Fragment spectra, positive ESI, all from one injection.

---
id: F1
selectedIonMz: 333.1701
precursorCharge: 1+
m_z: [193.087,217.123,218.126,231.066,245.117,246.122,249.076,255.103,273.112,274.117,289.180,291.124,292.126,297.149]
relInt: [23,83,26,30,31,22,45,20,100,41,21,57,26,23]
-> The ion is C19H25O5+. Eluted at 286 s.

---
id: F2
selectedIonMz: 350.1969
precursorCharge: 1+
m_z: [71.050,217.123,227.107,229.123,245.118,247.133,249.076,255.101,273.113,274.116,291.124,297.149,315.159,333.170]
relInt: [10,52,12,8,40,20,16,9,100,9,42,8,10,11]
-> The ion is C19H28NO5+. Eluted at 289 s.

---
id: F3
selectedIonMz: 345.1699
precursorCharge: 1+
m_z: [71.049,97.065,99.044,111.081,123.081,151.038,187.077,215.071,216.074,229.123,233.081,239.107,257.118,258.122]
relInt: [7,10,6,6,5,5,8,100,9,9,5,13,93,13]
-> C20H25O5+; most likely C20H24O5 as [M+H]+. No structure assigned. Eluted at 287 s.
Chance of each structure for C20H24O5 [M+H]+: CC(C)=CCC(OC(=O)C(C)C)c1coc(-c2cc(O)ccc2O)c1 (20%) | not listed (80%)

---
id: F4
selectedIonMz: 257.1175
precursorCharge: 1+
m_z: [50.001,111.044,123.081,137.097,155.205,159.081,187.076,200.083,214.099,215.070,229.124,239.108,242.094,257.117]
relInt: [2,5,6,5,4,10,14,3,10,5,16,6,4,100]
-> The ion is C16H17O3+. Eluted at 288 s.

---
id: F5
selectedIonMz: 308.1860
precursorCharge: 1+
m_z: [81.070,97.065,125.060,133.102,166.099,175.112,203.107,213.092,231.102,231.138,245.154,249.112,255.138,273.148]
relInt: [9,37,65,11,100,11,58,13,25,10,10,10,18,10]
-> The ion is C17H26NO4+. Eluted at 290 s.

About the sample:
Organism or sample type: Homo sapiens
Mass spectrometer: Q Exactive
Material: tooth crown (enamel and dentin)
Treatment: peroxymonosulfate bleaching
Method: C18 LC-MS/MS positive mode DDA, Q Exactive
Data set: phase 3 300 human teeth samples
Keywords: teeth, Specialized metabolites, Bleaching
